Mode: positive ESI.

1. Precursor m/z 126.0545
(53.0382 192) [C4H5+],
(55.0175 45) [C3H3O+],
(55.0287 69),
(55.0413 31),
(55.0539 83) [C4H7+],
(56.0491 156) [C3H6N+],
(56.9644 31),
(68.0490 55) [C4H6N+],
(69.0568 83),
(70.0394 50),
(70.0646 140) [C4H8N+],
(80.0489 999) [C5H6N+],
(81.0329 79) [C5H5O+],
(81.0567 24),
(82.0646 53) [C5H8N+],
(83.0723 137),
(84.0438 105) [C4H6NO+],
(84.0802 44),
(96.0437 26),
(98.0593 87) [C5H8NO+],
(98.0956 28),
(108.0436 301) [C6H6NO+],
(126.0542 333) [C6H8NO2+ (precursor)]
Result: C6H8NO2+; most likely C6H7NO2 as [M+H]+. No structure assigned. RT 1.9 min.
Chance of each structure for C6H7NO2 [M+H]+: 0.11 4-Aminocatechol, Nc1ccc(O)c(O)c1 | 0.04 4-iminocyclohexa-1,5-diene-1,3-diol, N=C1C=CC(O)=CC1O | 0.03 3-aminobenzene-1,2-diol, Nc1cccc(O)c1O | 0.82 not listed

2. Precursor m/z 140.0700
(53.0381 69) [C4H5+],
(55.0175 53) [C3H3O+],
(55.0539 44) [C4H7+],
(55.9341 26),
(56.0490 41) [C3H6N+],
(56.9644 178),
(59.9400 27),
(65.0380 25),
(67.0411 28),
(67.0536 123) [C5H7+],
(68.0490 120) [C4H6N+],
(69.0329 45) [C4H5O+],
(69.0442 57),
(69.0695 27),
(70.0646 77) [C4H8N+],
(71.0599 24),
(78.0333 24),
(80.0489 194) [C5H6N+],
(82.0647 36),
(84.0438 47) [C4H6NO+],
(84.0803 49) [C5H10N+],
(85.9625 40),
(93.0566 26),
(94.0644 999) [C6H8N+],
(95.0485 39),
(96.0437 89) [C5H6NO+],
(98.0593 50) [C5H8NO+],
(108.0436 58) [C6H6NO+],
(110.0592 34),
(112.0386 219) [C5H6NO2+],
(112.0469 34),
(112.0750 119) [C6H10NO+],
(122.0592 242) [C7H8NO+],
(125.0466 36),
(138.0541 114),
(140.0696 293) [C7H10NO2+ (precursor)]
Result: Composition C7H10NO2+; not identified further. RT 2.0 min.
Chance of each structure: 0.07 deferiprone, Cc1c(O)c(=O)ccn1C as [M+H]+ | 0.06 5-(hydroxymethyl)-1-methylpyrrole-2-carbaldehyde, Cn1c(C=O)ccc1CO as [M+H]+ | 0.03 1,4-dimethylpyridin-1-ium-2,3-diol, Cc1cc[n+](C)c(O)c1O as [M+H]+ | 0.84 not listed

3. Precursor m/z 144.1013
(53.0382 78) [C4H5+],
(55.0175 61) [C3H3O+],
(55.0539 199) [C4H7+],
(55.9341 39),
(56.0491 202) [C3H6N+],
(56.9644 56),
(57.0331 43) [C3H5O+],
(58.0284 38),
(58.0647 51) [C3H8N+],
(68.0490 47) [C4H6N+],
(69.0693 69) [C5H9+],
(70.0365 46),
(70.0646 632) [C4H8N+],
(72.0439 27),
(72.0803 68) [C4H10N+],
(80.0488 56) [C5H6N+],
(81.0330 33),
(81.0691 54) [C6H9+],
(84.0437 192) [C4H6NO+],
(84.0802 85) [C5H10N+],
(84.9591 40),
(88.0387 59) [C3H6NO2+],
(96.0438 87) [C5H6NO+],
(98.0593 981) [C5H8NO+],
(98.0957 999) [C6H12N+],
(99.0436 26),
(102.0540 35),
(114.0549 28),
(115.0535 45),
(116.0702 41) [C5H10NO2+],
(117.0693 35),
(126.0541 108),
(126.0905 34),
(129.0682 30),
(129.9849 40),
(144.1011 351) [C7H14NO2+ (precursor)]
Result: Composition C7H14NO2+; not identified further. RT 2.0 min.

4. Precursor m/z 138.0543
(53.0384 63) [C4H5+],
(55.0175 33) [C3H3O+],
(55.0288 34),
(55.0540 67) [C4H7+],
(56.0491 115) [C3H6N+],
(56.9644 69),
(65.0381 210) [C5H5+],
(67.0411 47),
(67.0538 138) [C5H7+],
(68.0490 120) [C4H6N+],
(69.0443 49),
(79.0538 47) [C6H7+],
(80.0488 279) [C5H6N+],
(82.0644 228) [C5H8N+],
(83.0599 55),
(87.9930 58),
(91.0534 36),
(92.0488 162) [C6H6N+],
(93.0566 63),
(94.0281 549) [C5H4NO+],
(94.0644 138) [C6H8N+],
(95.0488 60) [C6H7O+],
(95.0598 57),
(96.0436 254) [C5H6NO+],
(96.0549 79),
(101.9492 69),
(106.0036 65),
(108.0434 68) [C6H6NO+],
(109.0514 78) [C6H7NO+•],
(110.0593 667) [C6H8NO+],
(110.0956 75),
(120.0436 317) [C7H6NO+],
(121.0278 50) [C7H5O2+],
(121.0640 37),
(126.0543 75),
(138.0540 999) [C7H8NO2+ (precursor)]
Result: Composition C7H8NO2+; not identified further. RT 2.0 min.

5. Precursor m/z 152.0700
(55.0540 115) [C4H7+],
(55.9340 154),
(56.0491 678) [C3H6N+],
(56.9644 135),
(63.0060 458),
(65.0380 160) [C5H5+],
(67.0539 92) [C5H7+],
(68.0490 188) [C4H6N+],
(69.0079 124),
(79.0537 420) [C6H7+],
(80.0489 438) [C5H6N+],
(81.0331 164) [C5H5O+],
(81.0696 111) [C6H9+],
(82.0646 189) [C5H8N+],
(87.9930 86),
(89.0212 84),
(92.0485 150) [C6H6N+],
(93.0566 117) [C6H7N+•],
(94.0643 81) [C6H8N+],
(95.0486 135) [C6H7O+],
(95.0596 172),
(96.0185 353),
(96.0437 220) [C5H6NO+],
(96.0801 277) [C6H10N+],
(106.0033 138),
(106.0480 194),
(106.0644 513) [C7H8N+],
(106.0724 92),
(107.0484 218) [C7H7O+],
(108.0437 288) [C6H6NO+],
(109.0522 135) [C6H7NO+•],
(110.0593 997) [C6H8NO+],
(124.0384 149) [C6H6NO2+],
(124.0749 645) [C7H10NO+],
(134.0593 395) [C8H8NO+],
(152.0699 999) [C8H10NO2+ (precursor)]
Result: Composition C8H10NO2+; not identified further. RT 2.0 min.

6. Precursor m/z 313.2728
(55.0537 93) [C4H7+],
(57.0329 319) [C3H5O+],
(57.0693 999) [C4H9+],
(67.0536 106) [C5H7+],
(69.0692 140) [C5H9+],
(71.0848 596) [C5H11+],
(81.0691 184) [C6H9+],
(83.0847 154) [C6H11+],
(85.1003 306) [C6H13+],
(89.0587 38),
(95.0846 249) [C7H11+],
(97.1003 87) [C7H13+],
(103.0745 34),
(109.1002 115) [C8H13+],
(123.1159 47) [C9H15+],
(257.2468 50),
(299.0604 43),
(313.2723 432) [C19H37O3+ (precursor)]
Result: Composition C19H37O3+; not identified further. RT 2.0 min.

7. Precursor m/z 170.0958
(55.0539 43) [C4H7+],
(55.9340 79),
(56.0491 127) [C3H6N+],
(56.9643 61),
(65.0382 82) [C5H5+],
(68.0491 46) [C4H6N+],
(70.0646 147) [C4H8N+],
(80.0490 45) [C5H6N+],
(82.0645 48) [C5H8N+],
(84.0438 178),
(86.0598 52),
(86.9925 45),
(92.0488 471) [C6H6N+],
(93.0566 746) [C6H7N+•],
(94.0645 46) [C6H8N+],
(96.0438 57),
(96.0799 58),
(105.0028 41),
(106.0647 59) [C7H8N+],
(110.0594 85),
(114.0545 40),
(115.0233 36),
(115.0533 36) [C9H7+],
(116.0548 69),
(117.0388 88),
(124.0233 85),
(124.0749 124),
(124.1110 54),
(126.0543 57),
(135.0497 67),
(142.0342 474),
(142.0855 114),
(152.0698 77),
(153.0691 55) [C12H9+],
(160.0446 254),
(170.0956 999) [C12H12N+ (precursor)]
Result: Composition C12H12N+; not identified further. RT 2.0 min.

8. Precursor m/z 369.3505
(55.0540 102) [C4H7+],
(57.0696 225) [C4H9+],
(67.0539 195) [C5H7+],
(69.0695 243) [C5H9+],
(71.0851 186) [C5H11+],
(81.0694 460) [C6H9+],
(83.0850 264) [C6H11+],
(93.0693 186) [C7H9+],
(95.0850 579) [C7H11+],
(97.1006 161) [C7H13+],
(105.0693 187) [C8H9+],
(107.0849 230) [C8H11+],
(109.1006 553) [C8H13+],
(111.1163 96) [C8H15+],
(119.0849 205) [C9H11+],
(121.1005 220) [C9H13+],
(123.1161 207) [C9H15+],
(133.1005 230) [C10H13+],
(135.1161 470) [C10H15+],
(147.1161 811) [C11H15+],
(149.1317 250) [C11H17+],
(159.1160 92) [C12H15+],
(161.1317 568) [C12H17+],
(163.1474 115) [C12H19+],
(175.1473 255) [C13H19+],
(187.1472 84) [C14H19+],
(189.1630 132) [C14H21+],
(201.1628 125) [C15H21+],
(203.1785 93) [C15H23+],
(215.1783 177) [C16H23+],
(229.1939 73) [C17H25+],
(233.2255 72) [C17H29+],
(243.2096 120) [C18H27+],
(257.2251 78) [C19H29+],
(259.2410 117) [C19H31+],
(369.3496 999) [C27H45+ (precursor)]
Result: Composition C27H45+; not identified further. RT 2.0 min.

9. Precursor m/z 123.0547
(53.0382 72) [C4H5+],
(67.0537 35),
(72.9366 23),
(78.0333 30) [C5H4N+],
(79.0537 18),
(80.0489 875) [C5H6N+],
(81.0693 30),
(86.9921 18),
(95.0485 39),
(96.0437 268) [C5H6NO+],
(105.0026 32),
(106.0280 30) [C6H4NO+],
(123.0545 999) [C6H7N2O+ (precursor)]
Result: Neutral formula C6H6N2O ([M+H]+); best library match Nicotinamide, SMILES NC(=O)c1cccnc1. The isomer Isonicotinamide (NC(=O)c1ccncc1) fits about as well. Compound class: Organoheterocyclic compounds / Pyridines and derivatives. RT 2.0 min.

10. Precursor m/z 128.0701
(53.0382 77) [C4H5+],
(54.0334 70) [C3H4N+],
(54.0415 25),
(55.0175 50) [C3H3O+],
(55.0538 370) [C4H7+],
(56.0207 27),
(56.0491 109) [C3H6N+],
(57.0331 23),
(57.0443 59),
(57.0569 21),
(58.0647 38),
(65.0381 58) [C5H5+],
(67.0411 128),
(68.0489 51) [C4H6N+],
(70.0646 881) [C4H8N+],
(71.0485 32),
(71.0724 66),
(72.0438 39),
(80.0488 87) [C5H6N+],
(82.0363 21),
(82.0645 999) [C5H8N+],
(83.0723 43),
(84.0438 29),
(84.0801 57) [C5H10N+],
(86.0052 21),
(86.0594 53) [C4H8NO+],
(95.0723 20),
(100.0750 679) [C5H10NO+],
(102.0457 24),
(108.0801 32),
(110.0593 108) [C6H8NO+],
(110.0956 58),
(128.0700 471) [C6H10NO2+ (precursor)]
Result: Composition C6H10NO2+; not identified further. RT 2.0 min.

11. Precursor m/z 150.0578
(55.9340 45),
(56.0491 999) [C3H6N+],
(61.0102 760) [C2H5S+],
(65.0381 87),
(66.0414 145),
(74.0231 70) [C2H4NO2+],
(74.0595 49) [C3H8NO+],
(84.0437 28) [C4H6NO+],
(87.0257 107) [C4H7S+],
(94.0363 24),
(94.0645 26),
(102.0543 87) [C4H8NO2+],
(104.0522 223) [C4H10NS+],
(112.0468 29),
(122.0312 123),
(122.0423 58),
(122.0595 32),
(133.0312 145) [C5H9O2S+],
(150.0549 42)
Result: [M+H]+, C5H11NO2S, CSCCC(N)C(=O)O, Methionine [level 2]. Class: Organic acids and derivatives > Carboxylic acids and derivatives. RT 2.0 min.

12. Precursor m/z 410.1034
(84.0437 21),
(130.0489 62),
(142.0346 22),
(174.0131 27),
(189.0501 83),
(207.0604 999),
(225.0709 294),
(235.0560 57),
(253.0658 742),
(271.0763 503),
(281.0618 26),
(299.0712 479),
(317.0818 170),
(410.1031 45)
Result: No confident match or formula. RT 2.0 min.

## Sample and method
Species: Homo sapiens
Instrument: Orbitrap Fusion Lumos
This injection: group: suite 1 material C; material: plasma (NIST RM 8231 suite); method: C18 HSS T3, positive mode; extract: cold ethanol protein precipitation
Data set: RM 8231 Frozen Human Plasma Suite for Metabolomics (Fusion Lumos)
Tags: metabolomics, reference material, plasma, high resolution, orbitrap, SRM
